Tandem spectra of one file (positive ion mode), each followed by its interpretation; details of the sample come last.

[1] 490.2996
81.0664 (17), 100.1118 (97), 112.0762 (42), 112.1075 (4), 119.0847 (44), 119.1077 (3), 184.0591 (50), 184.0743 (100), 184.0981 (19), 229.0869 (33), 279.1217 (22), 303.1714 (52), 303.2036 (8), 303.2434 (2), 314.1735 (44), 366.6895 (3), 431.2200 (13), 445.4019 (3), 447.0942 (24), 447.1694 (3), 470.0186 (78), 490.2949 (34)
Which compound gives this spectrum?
Unknown. Eluted at 807 s.

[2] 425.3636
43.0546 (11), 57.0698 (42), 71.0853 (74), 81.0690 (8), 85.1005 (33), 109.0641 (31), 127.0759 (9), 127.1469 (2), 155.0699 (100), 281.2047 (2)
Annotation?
Neutral formula C26H48O4 ([M+H]+); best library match DINCH, SMILES CC(C)CCCCCCOC(=O)C1CCCCC1C(=O)OCCCCCCC(C)C. A positional isomer or stereoisomer could give the same spectrum. Eluted at 962 s.
Fragment ions: 57.0698 C4H9+ (piece *CC(C)C); 71.0853 C5H11+ (piece *CCC(C)C); 81.0690 C6H9+; 85.1005 C6H13+ (piece *CCCC(C)C); 109.0641 C7H9O+; 127.0759 C7H11O2+; 127.1469 C9H19+ (piece *CCCCCCC(C)C); 155.0699 C8H11O3+

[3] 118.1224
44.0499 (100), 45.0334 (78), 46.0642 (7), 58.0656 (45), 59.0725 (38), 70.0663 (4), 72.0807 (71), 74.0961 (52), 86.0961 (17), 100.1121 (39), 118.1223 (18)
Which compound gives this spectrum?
Level 2: N,N-Diethylethanolamine | C6H15NO | [M+H]+ | CCN(CC)CCO. Compound class: Organic nitrogen compounds > Organonitrogen compounds. Eluted at 6444 s.
Fragment ions: 44.0499 C2H6N+ loss of C4H10O; 45.0334 C2H5O+ loss of C4H11N; 46.0642 C2H8N+ loss of C4H8O; 58.0656 C3H8N+ loss of C3H8O; 70.0663 C4H8N+ loss of C2H8O; 72.0807 C4H10N+ loss of C2H6O; 74.0961 C4H12N+ loss of C2H4O; 100.1121 C6H14N+ loss of H2O; 118.1223 C6H16NO+ (precursor)

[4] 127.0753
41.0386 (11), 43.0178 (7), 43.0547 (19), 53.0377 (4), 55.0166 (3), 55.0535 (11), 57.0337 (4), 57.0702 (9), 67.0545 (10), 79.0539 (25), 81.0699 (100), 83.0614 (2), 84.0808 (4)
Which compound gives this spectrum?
Likely formula C7H10O2 ([M+H]+, ion C7H11O2+). Estimated probability 0.91. Eluted at 1838 s.
Fragment ions: 41.0386 C3H5+ loss of C4H6O2; 43.0178 C2H3O+ loss of C5H8O; 43.0547 C3H7+ loss of C4H4O2; 55.0535 C4H7+ loss of C3H4O2; 57.0702 C4H9+ loss of C3H2O2; 67.0545 C5H7+ loss of C2H4O2; 79.0539 C6H7+ loss of CH4O2; 81.0699 C6H9+ loss of CH2O2

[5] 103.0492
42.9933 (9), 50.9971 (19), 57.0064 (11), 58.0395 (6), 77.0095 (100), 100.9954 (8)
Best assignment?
No annotation. Eluted at 1055 s.

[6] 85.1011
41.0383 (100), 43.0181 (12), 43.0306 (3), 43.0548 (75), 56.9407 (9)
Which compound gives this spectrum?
Composition C6H13+; not identified further. Estimated probability 0.92. Eluted at 6385 s.
Fragment ions: 41.0383 C3H5+ loss of C3H8; 43.0548 C3H7+ loss of C3H6

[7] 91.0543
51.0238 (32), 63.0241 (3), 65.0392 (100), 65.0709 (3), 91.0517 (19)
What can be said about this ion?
Composition C7H7+; not identified further. Estimated probability 0.98. Eluted at 803 s.
Fragment ions: 51.0238 C4H3+ loss of C3H4; 65.0392 C5H5+ loss of C2H2

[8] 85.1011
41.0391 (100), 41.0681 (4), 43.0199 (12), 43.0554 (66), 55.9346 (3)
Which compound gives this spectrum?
Composition C6H13+; not identified further. Estimated probability 0.92. Eluted at 6539 s.
Fragment ions: 41.0391 C3H5+ loss of C3H8; 43.0554 C3H7+ loss of C3H6

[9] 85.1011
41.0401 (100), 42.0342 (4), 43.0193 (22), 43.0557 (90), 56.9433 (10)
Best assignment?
Composition C6H13+; not identified further. Estimated probability 0.92. Eluted at 6373 s.
Fragment ions: 41.0401 C3H5+ loss of C3H8; 43.0557 C3H7+ loss of C3H6

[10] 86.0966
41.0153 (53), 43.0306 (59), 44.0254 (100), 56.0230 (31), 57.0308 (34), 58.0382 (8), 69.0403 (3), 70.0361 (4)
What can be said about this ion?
No confident match or formula. Eluted at 1145 s.

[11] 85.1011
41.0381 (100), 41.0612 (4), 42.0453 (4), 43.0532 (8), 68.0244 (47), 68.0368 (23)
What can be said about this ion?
Composition C6H13+; not identified further. Estimated probability 0.98. Eluted at 1689 s.
Fragment ions: 41.0381 C3H5+ loss of C3H8; 43.0532 C3H7+ loss of C3H6

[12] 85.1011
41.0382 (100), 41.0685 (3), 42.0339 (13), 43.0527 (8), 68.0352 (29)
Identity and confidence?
Composition C6H13+; not identified further. Estimated probability 0.96. Eluted at 2017 s.
Fragment ions: 41.0382 C3H5+ loss of C3H8; 43.0527 C3H7+ loss of C3H6

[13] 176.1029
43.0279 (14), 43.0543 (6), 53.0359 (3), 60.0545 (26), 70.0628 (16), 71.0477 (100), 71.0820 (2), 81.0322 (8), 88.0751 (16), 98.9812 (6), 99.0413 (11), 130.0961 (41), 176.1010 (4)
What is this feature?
Likely formula C6H13N3O3 ([M+H]+, ion C6H14N3O3+). Estimated probability 0.96. Eluted at 1829 s.
Possible structures for C6H13N3O3 [M+H]+ (probability): 5-Guanidino-2-hydroxypentanoic acid, N=C(N)NCCCC(O)C(=O)O: 36%; not listed: 64%
Fragment ions: 43.0543 C3H7+ loss of C3H7N3O3; 88.0751 C4H10NO+ loss of C2H4N2O2; 130.0961 C5H12N3O+ loss of CH2O2

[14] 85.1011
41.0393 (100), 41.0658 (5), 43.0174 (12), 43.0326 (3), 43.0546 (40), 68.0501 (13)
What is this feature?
Composition C6H13+; not identified further. Estimated probability 0.92. Eluted at 2022 s.
Possible structures for C6H12 [M+H]+ (probability): 4-Methyl-1-pentene, C=CCC(C)C: 15%; not listed: 85%
Fragment ions: 41.0393 C3H5+ loss of C3H8; 43.0546 C3H7+ loss of C3H6

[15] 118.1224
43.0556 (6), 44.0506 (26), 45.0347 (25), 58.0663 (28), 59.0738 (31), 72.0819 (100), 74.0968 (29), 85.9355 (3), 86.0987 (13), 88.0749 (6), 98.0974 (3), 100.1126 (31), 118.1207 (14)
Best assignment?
[M+H]+ of C6H15NO. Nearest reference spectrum N,N-Diethylethanolamine, CCN(CC)CCO; the fit is partial, so an isomer is as likely. Class: Organic nitrogen compounds > Organonitrogen compounds. Eluted at 6516 s.
Fragment ions: 44.0506 C2H6N+ loss of C4H10O; 45.0347 C2H5O+ loss of C4H11N; 58.0663 C3H8N+ loss of C3H8O; 72.0819 C4H10N+ loss of C2H6O; 74.0968 C4H12N+ loss of C2H4O; 100.1126 C6H14N+ loss of H2O

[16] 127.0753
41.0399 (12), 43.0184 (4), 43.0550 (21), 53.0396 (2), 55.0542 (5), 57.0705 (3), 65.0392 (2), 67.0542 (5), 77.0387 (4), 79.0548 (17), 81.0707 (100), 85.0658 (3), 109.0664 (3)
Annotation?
Composition C7H11O2+; not identified further. Estimated probability 1.00. Eluted at 6375 s.
Fragment ions: 41.0399 C3H5+ loss of C4H6O2; 43.0184 C2H3O+ loss of C5H8O; 43.0550 C3H7+ loss of C4H4O2; 55.0542 C4H7+ loss of C3H4O2; 67.0542 C5H7+ loss of C2H4O2; 79.0548 C6H7+ loss of CH4O2; 81.0707 C6H9+ loss of CH2O2

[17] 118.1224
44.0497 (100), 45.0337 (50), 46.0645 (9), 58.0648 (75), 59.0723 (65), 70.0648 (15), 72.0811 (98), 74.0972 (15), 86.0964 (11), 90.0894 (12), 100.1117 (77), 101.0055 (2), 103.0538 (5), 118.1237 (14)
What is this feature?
Level 2: N,N-Diethylethanolamine | C6H15NO | [M+H]+ | CCN(CC)CCO. Class: Organic nitrogen compounds / Organonitrogen compounds. Eluted at 6386 s.
Fragment ions: 44.0497 C2H6N+ loss of C4H10O; 45.0337 C2H5O+ loss of C4H11N; 46.0645 C2H8N+ loss of C4H8O; 58.0648 C3H8N+ loss of C3H8O; 70.0648 C4H8N+ loss of C2H8O; 72.0811 C4H10N+ loss of C2H6O; 74.0972 C4H12N+ loss of C2H4O; 100.1117 C6H14N+ loss of H2O; 118.1237 C6H16NO+ (precursor)

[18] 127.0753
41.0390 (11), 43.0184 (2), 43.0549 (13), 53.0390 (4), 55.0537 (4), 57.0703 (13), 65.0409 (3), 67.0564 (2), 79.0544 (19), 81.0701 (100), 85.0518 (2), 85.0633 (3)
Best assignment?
Likely formula C7H10O2 ([M+H]+, ion C7H11O2+). Estimated probability 0.91. Eluted at 6463 s.
Fragment ions: 41.0390 C3H5+ loss of C4H6O2; 43.0549 C3H7+ loss of C4H4O2; 53.0390 C4H5+ loss of C3H6O2; 55.0537 C4H7+ loss of C3H4O2; 57.0703 C4H9+ loss of C3H2O2; 79.0544 C6H7+ loss of CH4O2; 81.0701 C6H9+ loss of CH2O2

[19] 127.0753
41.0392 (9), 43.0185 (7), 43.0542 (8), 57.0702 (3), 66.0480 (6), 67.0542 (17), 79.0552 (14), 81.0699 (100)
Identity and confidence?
Likely formula C7H10O2 ([M+H]+, ion C7H11O2+). Estimated probability 0.91. Eluted at 2023 s.
Fragment ions: 41.0392 C3H5+ loss of C4H6O2; 43.0185 C2H3O+ loss of C5H8O; 43.0542 C3H7+ loss of C4H4O2; 67.0542 C5H7+ loss of C2H4O2; 79.0552 C6H7+ loss of CH4O2; 81.0699 C6H9+ loss of CH2O2

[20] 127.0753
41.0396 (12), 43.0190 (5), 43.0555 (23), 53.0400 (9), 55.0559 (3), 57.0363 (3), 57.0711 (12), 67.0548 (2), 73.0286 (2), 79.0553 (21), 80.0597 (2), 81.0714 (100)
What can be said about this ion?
Likely formula C7H10O2 ([M+H]+, ion C7H11O2+). Estimated probability 0.91. Eluted at 6452 s.
Fragment ions: 41.0396 C3H5+ loss of C4H6O2; 43.0190 C2H3O+ loss of C5H8O; 43.0555 C3H7+ loss of C4H4O2; 53.0400 C4H5+ loss of C3H6O2; 57.0711 C4H9+ loss of C3H2O2; 79.0553 C6H7+ loss of CH4O2; 81.0714 C6H9+ loss of CH2O2

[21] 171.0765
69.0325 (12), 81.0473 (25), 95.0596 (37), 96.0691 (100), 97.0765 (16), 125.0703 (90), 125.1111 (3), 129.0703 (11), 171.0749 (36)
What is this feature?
Likely formula C7H10N2O3 ([M+H]+, ion C7H11N2O3+). Class: Azoles. Estimated probability 0.96. Eluted at 1626 s.
Possible structures for C7H10N2O3 [M+H]+ (probability): 1-methyl-5-imidazolelactic acid, Cn1cncc1CC(O)C(=O)O: 48%; not listed: 52%
Fragment ions: 69.0325 C4H5O+ loss of C3H6N2O2; 95.0596 C5H7N2+ loss of C2H4O3; 97.0765 C5H9N2+ loss of C2H2O3; 125.0703 C6H9N2O+ loss of CH2O2; 171.0749 C7H11N2O3+ (precursor)

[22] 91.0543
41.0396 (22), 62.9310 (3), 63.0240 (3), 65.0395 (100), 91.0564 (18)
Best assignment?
Composition C7H7+; not identified further. Estimated probability 0.99. Eluted at 6416 s.
Fragment ions: 41.0396 C3H5+ loss of C4H2; 65.0395 C5H5+ loss of C2H2

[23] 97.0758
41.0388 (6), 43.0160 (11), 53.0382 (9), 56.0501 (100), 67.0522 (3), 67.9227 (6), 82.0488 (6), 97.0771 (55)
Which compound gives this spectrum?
Composition C5H9N2+; not identified further. Class: Azoles. Estimated probability 0.99. Eluted at 2015 s.
Fragment ions: 41.0388 C3H5+ loss of C2H4N2; 53.0382 C4H5+ loss of CH4N2; 56.0501 C3H6N+ loss of C2H3N; 97.0771 C5H9N2+ (precursor)

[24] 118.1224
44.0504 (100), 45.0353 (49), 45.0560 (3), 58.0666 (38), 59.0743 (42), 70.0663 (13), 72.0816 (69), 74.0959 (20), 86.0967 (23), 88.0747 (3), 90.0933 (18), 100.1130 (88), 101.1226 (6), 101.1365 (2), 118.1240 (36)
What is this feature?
[M+H]+ of N,N-Diethylethanolamine (C6H15NO); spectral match. CCN(CC)CCO Stereochemistry is not determined. Class: Organic nitrogen compounds / Organonitrogen compounds. Eluted at 6453 s.
Fragment ions: 44.0504 C2H6N+ loss of C4H10O; 58.0666 C3H8N+ loss of C3H8O; 70.0663 C4H8N+ loss of C2H8O; 72.0816 C4H10N+ loss of C2H6O; 74.0959 C4H12N+ loss of C2H4O; 100.1130 C6H14N+ loss of H2O; 118.1240 C6H16NO+ (precursor)

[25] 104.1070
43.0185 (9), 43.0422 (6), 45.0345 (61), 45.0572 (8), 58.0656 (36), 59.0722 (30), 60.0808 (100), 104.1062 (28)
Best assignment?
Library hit: Choline; C5H14NO; [M]+; C[N+](C)(C)CCO. Class: Organonitrogen compounds. Eluted at 776 s.
Fragment ions: 45.0345 C2H5O+ loss of C3H9N; 58.0656 C3H8N+ dimethyliminium; 60.0808 C3H10N+ protonated trimethylamine; 104.1062 C5H14NO+ (precursor)

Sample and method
Sample origin: Homo sapiens
Mass spectrometer: 6545 Q-TOF LC/MS
Study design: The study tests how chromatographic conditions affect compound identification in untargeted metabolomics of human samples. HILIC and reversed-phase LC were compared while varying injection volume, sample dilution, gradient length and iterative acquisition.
Sample: dose: 10 uL injection; gradient duration: 120 min
Project: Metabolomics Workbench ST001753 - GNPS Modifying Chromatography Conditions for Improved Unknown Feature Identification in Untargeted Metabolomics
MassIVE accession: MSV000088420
